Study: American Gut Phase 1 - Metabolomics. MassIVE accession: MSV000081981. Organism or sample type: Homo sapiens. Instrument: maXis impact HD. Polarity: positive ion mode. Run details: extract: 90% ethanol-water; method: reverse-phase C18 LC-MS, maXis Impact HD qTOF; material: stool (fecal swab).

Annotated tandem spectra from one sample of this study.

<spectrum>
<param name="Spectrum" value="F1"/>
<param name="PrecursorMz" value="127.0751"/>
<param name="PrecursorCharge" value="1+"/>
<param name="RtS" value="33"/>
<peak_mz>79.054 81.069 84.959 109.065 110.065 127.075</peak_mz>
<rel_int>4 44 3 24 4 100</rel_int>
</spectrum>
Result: Composition C7H11O2+; not identified further.
Peak formulas, by exact mass: m/z 127.075 precursor; m/z 109.065 C7H9O+ loss of H2O; m/z 81.069 C6H9+ loss of CH2O2; m/z 79.054 C6H7+ loss of CH4O2

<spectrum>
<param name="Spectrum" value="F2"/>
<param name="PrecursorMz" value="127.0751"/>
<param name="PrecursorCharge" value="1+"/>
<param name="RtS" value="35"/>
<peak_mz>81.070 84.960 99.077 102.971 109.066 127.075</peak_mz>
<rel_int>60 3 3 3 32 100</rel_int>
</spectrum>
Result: Likely formula C7H10O2 ([M+H]+, ion C7H11O2+).
Peak formulas, by exact mass: m/z 127.075 precursor; m/z 109.066 C7H9O+ loss of H2O; m/z 81.070 C6H9+ loss of CH2O2
Structure candidates for C7H10O2 [M+H]+, most likely first: CC1CC(C)C(=O)C1=O (0.30); 1-Cyclohexene-1-carboxylic acid, O=C(O)C1=CCCCC1 (0.11); 3,4-Dimethyl-1,2-cyclopentanedione, CC1CC(=O)C(=O)C1C (0.05); 3-Methyl-1,2-cyclohexanedione, CC1CCCC(=O)C1=O (0.05); 3,3-dimethylcyclopentane-1,2-dione, CC1(C)CCC(=O)C1=O (0.03); something else (0.46)

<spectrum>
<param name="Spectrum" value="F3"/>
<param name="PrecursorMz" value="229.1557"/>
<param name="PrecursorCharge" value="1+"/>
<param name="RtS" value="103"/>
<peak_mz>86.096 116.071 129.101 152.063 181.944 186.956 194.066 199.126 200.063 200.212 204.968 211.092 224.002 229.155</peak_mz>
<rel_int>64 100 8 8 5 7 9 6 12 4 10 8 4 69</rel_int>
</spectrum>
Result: Likely formula C11H20N2O3 ([M+H]+, ion C11H21N2O3+). Class: Carboxylic acids and derivatives.
Peak formulas, by exact mass: m/z 229.155 precursor; m/z 116.071 C5H10NO2+; m/z 86.096 C5H12N+
Structure candidates for C11H20N2O3 [M+H]+, most likely first: Leucylproline, CC(C)CC(N)C(=O)N1CCCC1C(=O)O (0.34); H-Ile-Pro-OH, CCC(C)C(N)C(=O)N1CCCC1C(=O)O (0.15); something else (0.51)

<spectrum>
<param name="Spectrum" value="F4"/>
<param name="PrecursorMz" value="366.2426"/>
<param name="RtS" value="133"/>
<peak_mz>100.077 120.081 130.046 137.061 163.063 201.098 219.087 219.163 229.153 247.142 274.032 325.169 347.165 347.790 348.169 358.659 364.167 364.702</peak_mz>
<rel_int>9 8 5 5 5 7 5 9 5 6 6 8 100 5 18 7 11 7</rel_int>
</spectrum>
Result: No annotation.

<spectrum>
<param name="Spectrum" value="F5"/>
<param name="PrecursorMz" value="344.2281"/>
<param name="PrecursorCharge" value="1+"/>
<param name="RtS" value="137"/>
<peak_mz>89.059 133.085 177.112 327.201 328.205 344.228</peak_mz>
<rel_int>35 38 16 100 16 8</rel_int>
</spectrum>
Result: heptaethylene glycol, OCCOCCOCCOCCOCCOCCOCCO; C14H30O8, [M+NH4]+. No standard was run. Class: Organooxygen compounds.
Peak formulas, by exact mass: m/z 344.228 precursor; m/z 327.201 C14H31O8+ loss of NH3; m/z 177.112 C8H17O4+ (*CCOCCOCCOCCO); m/z 89.059 C4H9O2+ (*CCOCCO)
Structure candidates for C14H30O8 [M+NH4]+, most likely first: heptaethylene glycol, OCCOCCOCCOCCOCCOCCOCCO (0.97); something else (0.03)

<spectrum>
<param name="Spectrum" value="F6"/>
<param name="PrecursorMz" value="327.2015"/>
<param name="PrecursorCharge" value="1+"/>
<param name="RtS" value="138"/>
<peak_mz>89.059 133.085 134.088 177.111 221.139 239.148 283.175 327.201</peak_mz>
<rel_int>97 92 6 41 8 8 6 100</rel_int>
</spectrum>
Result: Composition C14H31O8+; not identified further. Class: Organooxygen compounds.
Peak formulas, by exact mass: m/z 327.201 precursor; m/z 283.175 C12H27O7+ loss of C2H4O; m/z 239.148 C10H23O6+ loss of C4H8O2; m/z 221.139 C10H21O5+; m/z 177.111 C8H17O4+; m/z 89.059 C4H9O2+

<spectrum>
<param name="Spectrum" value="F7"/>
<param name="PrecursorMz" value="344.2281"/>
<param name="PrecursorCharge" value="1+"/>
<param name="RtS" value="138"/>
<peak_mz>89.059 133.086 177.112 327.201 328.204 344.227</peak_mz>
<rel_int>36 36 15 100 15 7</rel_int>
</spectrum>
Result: heptaethylene glycol, OCCOCCOCCOCCOCCOCCOCCO; C14H30O8, [M+NH4]+. No standard was run. Class: Organooxygen compounds.
Peak formulas, by exact mass: m/z 344.227 precursor; m/z 327.201 C14H31O8+ loss of NH3; m/z 177.112 C8H17O4+ (*CCOCCOCCOCCO); m/z 89.059 C4H9O2+ (*CCOCCO)
Structure candidates for C14H30O8 [M+NH4]+, most likely first: heptaethylene glycol, OCCOCCOCCOCCOCCOCCOCCO (0.97); something else (0.03)

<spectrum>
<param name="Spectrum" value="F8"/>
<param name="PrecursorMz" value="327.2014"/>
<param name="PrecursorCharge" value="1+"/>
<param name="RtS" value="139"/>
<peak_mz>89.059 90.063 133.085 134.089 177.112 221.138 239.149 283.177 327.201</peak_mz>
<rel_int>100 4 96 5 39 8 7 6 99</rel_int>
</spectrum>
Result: Composition C14H31O8+; not identified further. Class: Organooxygen compounds.
Peak formulas, by exact mass: m/z 327.201 precursor; m/z 239.149 C10H23O6+ loss of C4H8O2; m/z 221.138 C10H21O5+; m/z 177.112 C8H17O4+; m/z 89.059 C4H9O2+

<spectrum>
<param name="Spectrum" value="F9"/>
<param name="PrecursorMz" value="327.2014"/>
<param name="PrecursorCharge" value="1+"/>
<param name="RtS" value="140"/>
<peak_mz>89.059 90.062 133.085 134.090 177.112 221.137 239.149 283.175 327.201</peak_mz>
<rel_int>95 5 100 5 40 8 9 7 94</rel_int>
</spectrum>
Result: Composition C14H31O8+; not identified further. Class: Organooxygen compounds.
Peak formulas, by exact mass: m/z 327.201 precursor; m/z 283.175 C12H27O7+ loss of C2H4O; m/z 239.149 C10H23O6+ loss of C4H8O2; m/z 221.137 C10H21O5+; m/z 177.112 C8H17O4+; m/z 89.059 C4H9O2+

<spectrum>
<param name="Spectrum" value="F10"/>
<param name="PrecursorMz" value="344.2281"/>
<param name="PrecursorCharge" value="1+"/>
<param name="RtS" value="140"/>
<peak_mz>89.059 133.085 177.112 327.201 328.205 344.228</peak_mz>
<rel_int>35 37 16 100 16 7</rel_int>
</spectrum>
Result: heptaethylene glycol, OCCOCCOCCOCCOCCOCCOCCO; C14H30O8, [M+NH4]+. No standard was run. Class: Organooxygen compounds.
Peak formulas, by exact mass: m/z 344.228 precursor; m/z 327.201 C14H31O8+ loss of NH3; m/z 177.112 C8H17O4+ (*CCOCCOCCOCCO); m/z 89.059 C4H9O2+ (*CCOCCO)
Structure candidates for C14H30O8 [M+NH4]+, most likely first: heptaethylene glycol, OCCOCCOCCOCCOCCOCCOCCO (0.97); something else (0.03)

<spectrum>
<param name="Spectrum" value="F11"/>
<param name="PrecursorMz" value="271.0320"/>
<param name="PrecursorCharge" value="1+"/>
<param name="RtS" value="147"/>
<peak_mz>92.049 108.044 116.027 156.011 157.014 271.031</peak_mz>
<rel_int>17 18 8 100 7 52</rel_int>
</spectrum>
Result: Putatively sulfamethizole (C9H10N4O2S2, [M+H]+): Cc1nnc(NS(=O)(=O)c2ccc(N)cc2)s1. (Benzenoids > Benzene and substituted derivatives).
Peak formulas, by exact mass: m/z 271.031 precursor; m/z 156.011 C6H6NO2S+ (*S(=O)(=O)c1ccc(N)cc1); m/z 116.027 C3H6N3S+; m/z 108.044 C6H6NO+; m/z 92.049 C6H6N+ (*c1ccc(N)cc1)

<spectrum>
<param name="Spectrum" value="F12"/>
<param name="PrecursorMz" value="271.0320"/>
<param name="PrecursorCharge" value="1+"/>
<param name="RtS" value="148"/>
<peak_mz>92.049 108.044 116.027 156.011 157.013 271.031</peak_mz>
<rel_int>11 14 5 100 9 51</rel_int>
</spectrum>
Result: [M+H]+ of sulfamethizole (C9H10N4O2S2); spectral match. Cc1nnc(NS(=O)(=O)c2ccc(N)cc2)s1. Compound class: Benzenoids / Benzene and substituted derivatives.
Peak formulas, by exact mass: m/z 271.031 precursor; m/z 156.011 C6H6NO2S+ (*S(=O)(=O)c1ccc(N)cc1); m/z 116.027 C3H6N3S+; m/z 108.044 C6H6NO+; m/z 92.049 C6H6N+ (*c1ccc(N)cc1)

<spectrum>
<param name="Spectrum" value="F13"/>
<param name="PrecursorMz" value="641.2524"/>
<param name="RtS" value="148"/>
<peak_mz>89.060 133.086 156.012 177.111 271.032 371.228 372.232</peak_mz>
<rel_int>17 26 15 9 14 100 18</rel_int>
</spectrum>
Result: No confident match or formula.

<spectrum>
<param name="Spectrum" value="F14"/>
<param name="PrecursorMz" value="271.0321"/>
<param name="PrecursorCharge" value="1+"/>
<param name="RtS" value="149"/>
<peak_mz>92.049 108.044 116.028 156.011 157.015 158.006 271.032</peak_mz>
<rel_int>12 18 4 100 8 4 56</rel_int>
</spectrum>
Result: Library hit: sulfamethizole; C9H10N4O2S2; [M+H]+; Cc1nnc(NS(=O)(=O)c2ccc(N)cc2)s1. (Benzenoids / Benzene and substituted derivatives).
Peak formulas, by exact mass: m/z 271.032 precursor; m/z 156.011 C6H6NO2S+ (*S(=O)(=O)c1ccc(N)cc1); m/z 116.028 C3H6N3S+; m/z 108.044 C6H6NO+; m/z 92.049 C6H6N+ (*c1ccc(N)cc1)

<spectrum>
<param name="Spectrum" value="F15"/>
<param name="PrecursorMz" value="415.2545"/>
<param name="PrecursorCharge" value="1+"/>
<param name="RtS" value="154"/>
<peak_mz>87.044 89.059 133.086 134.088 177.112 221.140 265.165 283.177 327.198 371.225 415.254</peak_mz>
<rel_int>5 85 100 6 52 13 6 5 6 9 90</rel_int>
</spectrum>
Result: [M+H]+ of Nonaethylene glycol (C18H38O10); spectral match. OCCOCCOCCOCCOCCOCCOCCOCCOCCO No standard was run, so an isomer is possible. Compound class: Organooxygen compounds.
Peak formulas, by exact mass: m/z 415.254 precursor; m/z 371.225 C16H35O9+ loss of C2H4O; m/z 265.165 C12H25O6+ (*CCOCCOCCOCCOCCOCCO); m/z 177.112 C8H17O4+ (*CCOCCOCCOCCO); m/z 89.059 C4H9O2+ (*CCOCCO); m/z 87.044 C4H7O2+

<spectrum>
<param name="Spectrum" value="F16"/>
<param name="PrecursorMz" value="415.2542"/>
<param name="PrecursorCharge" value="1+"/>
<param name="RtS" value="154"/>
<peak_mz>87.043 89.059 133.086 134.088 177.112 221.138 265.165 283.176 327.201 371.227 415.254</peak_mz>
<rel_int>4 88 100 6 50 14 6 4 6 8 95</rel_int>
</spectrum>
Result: Level 2: Nonaethylene glycol | C18H38O10 | [M+H]+ | OCCOCCOCCOCCOCCOCCOCCOCCOCCO. Compound class: Organic oxygen compounds / Organooxygen compounds.
Peak formulas, by exact mass: m/z 415.254 precursor; m/z 371.227 C16H35O9+ loss of C2H4O; m/z 327.201 C14H31O8+ (*OCCOCCOCCOCCOCCOCCOCCO); m/z 283.176 C12H27O7+ (*OCCOCCOCCOCCOCCOCCO); m/z 265.165 C12H25O6+ (*CCOCCOCCOCCOCCOCCO); m/z 221.138 C10H21O5+ (*CCOCCOCCOCCOCCO); m/z 177.112 C8H17O4+ (*CCOCCOCCOCCO); m/z 89.059 C4H9O2+ (*CCOCCO); m/z 87.043 C4H7O2+

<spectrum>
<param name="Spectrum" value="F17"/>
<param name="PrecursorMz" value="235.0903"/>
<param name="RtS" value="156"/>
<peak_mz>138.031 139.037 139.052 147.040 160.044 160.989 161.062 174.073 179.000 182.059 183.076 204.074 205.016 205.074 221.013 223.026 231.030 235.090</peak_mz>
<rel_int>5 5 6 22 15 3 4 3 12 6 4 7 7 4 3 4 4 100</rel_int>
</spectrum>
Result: No annotation.

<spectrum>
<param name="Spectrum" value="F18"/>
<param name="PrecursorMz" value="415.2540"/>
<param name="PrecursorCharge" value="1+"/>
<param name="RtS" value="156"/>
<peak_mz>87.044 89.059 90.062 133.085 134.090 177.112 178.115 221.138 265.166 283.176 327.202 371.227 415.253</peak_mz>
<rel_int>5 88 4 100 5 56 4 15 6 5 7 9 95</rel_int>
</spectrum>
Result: Nonaethylene glycol, C18H38O10, [M+H]+, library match (level 2). SMILES OCCOCCOCCOCCOCCOCCOCCOCCOCCO. Belongs to Organooxygen compounds.
Peak formulas, by exact mass: m/z 415.253 precursor; m/z 371.227 C16H35O9+ loss of C2H4O; m/z 327.202 C14H31O8+ (*OCCOCCOCCOCCOCCOCCOCCO); m/z 283.176 C12H27O7+ (*OCCOCCOCCOCCOCCOCCO); m/z 265.166 C12H25O6+ (*CCOCCOCCOCCOCCOCCO); m/z 221.138 C10H21O5+ (*CCOCCOCCOCCOCCO); m/z 177.112 C8H17O4+ (*CCOCCOCCOCCO); m/z 89.059 C4H9O2+ (*CCOCCO); m/z 87.044 C4H7O2+

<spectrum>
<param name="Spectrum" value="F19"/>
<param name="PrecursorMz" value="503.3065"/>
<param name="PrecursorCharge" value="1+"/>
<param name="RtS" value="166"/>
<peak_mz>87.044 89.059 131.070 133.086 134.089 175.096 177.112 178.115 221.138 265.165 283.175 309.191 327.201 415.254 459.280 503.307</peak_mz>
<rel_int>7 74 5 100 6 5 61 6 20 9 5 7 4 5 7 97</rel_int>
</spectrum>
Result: Level 2: undecaethylene glycol | C22H46O12 | [M+H]+ | OCCOCCOCCOCCOCCOCCOCCOCCOCCOCCOCCO. Compound class: Organic oxygen compounds / Organooxygen compounds.
Peak formulas, by exact mass: m/z 503.307 precursor; m/z 459.280 C20H43O11+ loss of C2H4O; m/z 327.201 C14H31O8+ (*OCCOCCOCCOCCOCCOCCOCCO); m/z 283.175 C12H27O7+ (*OCCOCCOCCOCCOCCOCCO); m/z 265.165 C12H25O6+ (*CCOCCOCCOCCOCCOCCO); m/z 221.138 C10H21O5+ (*CCOCCOCCOCCOCCO); m/z 177.112 C8H17O4+ (*CCOCCOCCOCCO); m/z 175.096 C8H15O4+; m/z 131.070 C6H11O3+; m/z 89.059 C4H9O2+ (*CCOCCO); m/z 87.044 C4H7O2+

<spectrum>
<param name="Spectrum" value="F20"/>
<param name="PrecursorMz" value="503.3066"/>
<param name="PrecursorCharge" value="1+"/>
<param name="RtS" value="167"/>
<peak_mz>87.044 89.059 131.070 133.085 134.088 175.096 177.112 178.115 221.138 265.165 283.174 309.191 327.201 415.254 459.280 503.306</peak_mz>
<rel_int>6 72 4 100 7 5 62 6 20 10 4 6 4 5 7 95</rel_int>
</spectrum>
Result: [M+H]+ of undecaethylene glycol (C22H46O12); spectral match. C(COCCO)OCCOCCOCCOCCOCCOCCOCCOCCOCCO. Belongs to Organooxygen compounds.
Peak formulas, by exact mass: m/z 503.306 precursor; m/z 459.280 C20H43O11+ loss of C2H4O; m/z 327.201 C14H31O8+ (*OCCOCCOCCOCCOCCOCCOCCO); m/z 283.174 C12H27O7+ (*OCCOCCOCCOCCOCCOCCO); m/z 265.165 C12H25O6+ (*CCOCCOCCOCCOCCOCCO); m/z 221.138 C10H21O5+ (*CCOCCOCCOCCOCCO); m/z 177.112 C8H17O4+ (*CCOCCOCCOCCO); m/z 175.096 C8H15O4+; m/z 131.070 C6H11O3+; m/z 89.059 C4H9O2+ (*CCOCCO); m/z 87.044 C4H7O2+

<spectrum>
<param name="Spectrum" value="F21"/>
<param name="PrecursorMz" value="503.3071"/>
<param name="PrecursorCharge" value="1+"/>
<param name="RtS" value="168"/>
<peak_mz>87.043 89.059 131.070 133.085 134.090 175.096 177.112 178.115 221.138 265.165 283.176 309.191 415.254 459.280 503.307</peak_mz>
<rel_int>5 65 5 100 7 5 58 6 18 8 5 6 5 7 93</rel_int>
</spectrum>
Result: [M+H]+ of undecaethylene glycol (C22H46O12); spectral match. OCCOCCOCCOCCOCCOCCOCCOCCOCCOCCOCCO. (Organic oxygen compounds / Organooxygen compounds).
Peak formulas, by exact mass: m/z 503.307 precursor; m/z 459.280 C20H43O11+ loss of C2H4O; m/z 265.165 C12H25O6+ (*CCOCCOCCOCCOCCOCCO); m/z 221.138 C10H21O5+ (*CCOCCOCCOCCOCCO); m/z 177.112 C8H17O4+ (*CCOCCOCCOCCO); m/z 175.096 C8H15O4+; m/z 131.070 C6H11O3+; m/z 89.059 C4H9O2+ (*CCOCCO); m/z 87.043 C4H7O2+

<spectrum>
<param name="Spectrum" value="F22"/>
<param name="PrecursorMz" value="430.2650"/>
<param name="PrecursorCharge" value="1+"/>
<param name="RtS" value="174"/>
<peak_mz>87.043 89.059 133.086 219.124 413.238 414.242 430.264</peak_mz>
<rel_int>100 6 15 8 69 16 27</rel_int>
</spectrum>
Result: Likely formula C18H36O10 ([M+NH4]+, ion C18H40NO10+).
Peak formulas, by exact mass: m/z 430.264 precursor; m/z 413.238 C18H37O10+ loss of NH3; m/z 89.059 C4H9O2+; m/z 87.043 C4H7O2+
Structure candidates for C18H36O10 [M+NH4]+, most likely first: CC(=O)OCCOCCOCCOCCOCCOCCOCCOCCO (in silico) (0.20); something else (0.80)

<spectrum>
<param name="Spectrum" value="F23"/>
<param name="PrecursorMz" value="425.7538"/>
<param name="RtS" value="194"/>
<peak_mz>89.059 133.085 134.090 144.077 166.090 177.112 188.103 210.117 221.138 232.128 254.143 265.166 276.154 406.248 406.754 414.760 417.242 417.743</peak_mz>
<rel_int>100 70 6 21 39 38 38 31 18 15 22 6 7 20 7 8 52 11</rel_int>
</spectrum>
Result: No annotation.

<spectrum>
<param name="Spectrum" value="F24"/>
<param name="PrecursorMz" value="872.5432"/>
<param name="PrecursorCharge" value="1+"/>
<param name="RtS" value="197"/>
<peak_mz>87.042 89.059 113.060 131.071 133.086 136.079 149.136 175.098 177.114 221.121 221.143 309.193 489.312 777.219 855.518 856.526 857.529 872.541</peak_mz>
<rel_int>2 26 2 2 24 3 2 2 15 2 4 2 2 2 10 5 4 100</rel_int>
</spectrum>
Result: Composition C38H82NO20+; not identified further. Class: Organooxygen compounds.
Peak formulas, by exact mass: m/z 872.541 precursor; m/z 855.518 C38H79O20+ loss of NH3; m/z 177.114 C11H15NO+•; m/z 131.071 C6H11O3+; m/z 113.060 C6H9O2+; m/z 89.059 C4H9O2+

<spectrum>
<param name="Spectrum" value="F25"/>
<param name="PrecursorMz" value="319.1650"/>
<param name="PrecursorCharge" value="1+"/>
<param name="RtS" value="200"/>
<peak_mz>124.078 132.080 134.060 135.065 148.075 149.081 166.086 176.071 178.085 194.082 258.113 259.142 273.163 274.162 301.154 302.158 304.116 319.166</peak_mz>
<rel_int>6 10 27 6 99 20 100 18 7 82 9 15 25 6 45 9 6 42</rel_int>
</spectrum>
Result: Likely formula C17H22N2O4 ([M+H]+, ion C17H23N2O4+).
Peak formulas, by exact mass: m/z 319.166 precursor; m/z 301.154 C17H21N2O3+ loss of H2O; m/z 259.142 C15H19N2O2+ loss of C2H4O2; m/z 258.113 C15H16NO3+ loss of C2H7NO; m/z 178.085 C10H12NO2+; m/z 176.071 C10H10NO2+; m/z 166.086 C9H12NO2+; m/z 148.075 C9H10NO+; m/z 134.060 C8H8NO+; m/z 132.080 C9H10N+

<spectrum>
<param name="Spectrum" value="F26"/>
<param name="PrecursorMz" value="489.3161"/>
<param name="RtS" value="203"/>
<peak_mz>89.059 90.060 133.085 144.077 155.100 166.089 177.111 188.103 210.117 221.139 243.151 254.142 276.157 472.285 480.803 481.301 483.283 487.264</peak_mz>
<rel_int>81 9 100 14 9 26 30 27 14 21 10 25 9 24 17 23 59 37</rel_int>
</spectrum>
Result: Unknown.

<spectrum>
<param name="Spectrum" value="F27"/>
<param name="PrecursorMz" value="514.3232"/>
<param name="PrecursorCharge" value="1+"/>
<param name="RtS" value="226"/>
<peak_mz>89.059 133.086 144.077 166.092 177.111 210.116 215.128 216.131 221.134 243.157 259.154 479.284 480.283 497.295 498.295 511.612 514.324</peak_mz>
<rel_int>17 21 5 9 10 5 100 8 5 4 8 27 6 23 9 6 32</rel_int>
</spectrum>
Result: Likely formula C23H44O11 ([M+NH4]+, ion C23H48NO11+).
Peak formulas, by exact mass: m/z 514.324 precursor; m/z 497.295 C23H45O11+ loss of NH3; m/z 479.284 C23H43O10+ loss of H2O + NH3; m/z 259.154 C13H23O5+; m/z 215.128 C11H19O4+; m/z 177.111 C8H17O4+; m/z 89.059 C4H9O2+
Structure candidates for C23H44O11 [M+NH4]+, most likely first: O=C(O)CCCCCCCC(=O)OCCOCCOCCOCCOCCOCCOCCO (in silico) (0.20); something else (0.80)

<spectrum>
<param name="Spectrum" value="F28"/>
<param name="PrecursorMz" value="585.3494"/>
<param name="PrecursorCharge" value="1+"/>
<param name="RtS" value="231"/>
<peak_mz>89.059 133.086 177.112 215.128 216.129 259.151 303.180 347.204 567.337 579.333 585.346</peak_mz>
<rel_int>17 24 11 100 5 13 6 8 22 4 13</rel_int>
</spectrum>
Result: Likely formula C27H52O13 ([M+H]+, ion C27H53O13+).
Peak formulas, by exact mass: m/z 585.346 precursor; m/z 567.337 C27H51O12+ loss of H2O; m/z 347.204 C17H31O7+; m/z 303.180 C15H27O6+; m/z 215.128 C11H19O4+; m/z 177.112 C8H17O4+; m/z 89.059 C4H9O2+
Structure candidates for C27H52O13 [M+H]+, most likely first: O=C(O)CCCCCCCC(=O)OCCOCCOCCOCCOCCOCCOCCOCCOCCO (in silico) (0.17); O=C(CCCCCCCC(=O)OCCOCCOCCOCCOCCO)OCCOCCOCCOCCO (in silico) (0.04); something else (0.79)

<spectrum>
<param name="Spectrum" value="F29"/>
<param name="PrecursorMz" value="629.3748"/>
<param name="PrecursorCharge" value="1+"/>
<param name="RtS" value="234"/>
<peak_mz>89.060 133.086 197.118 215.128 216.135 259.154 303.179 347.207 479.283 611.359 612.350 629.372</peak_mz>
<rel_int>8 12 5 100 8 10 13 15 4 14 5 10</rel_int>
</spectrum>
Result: Likely formula C29H56O14 ([M+H]+, ion C29H57O14+).
Peak formulas, by exact mass: m/z 629.372 precursor; m/z 611.359 C29H55O13+ loss of H2O; m/z 479.283 C23H43O10+; m/z 347.207 C17H31O7+; m/z 303.179 C15H27O6+; m/z 259.154 C13H23O5+; m/z 215.128 C11H19O4+; m/z 197.118 C11H17O3+; m/z 89.060 C4H9O2+
Structure candidates for C29H56O14 [M+H]+, most likely first: O=C(O)CCCCCCCC(=O)OCCOCCOCCOCCOCCOCCOCCOCCOCCOCCO (in silico) (0.20); something else (0.80)
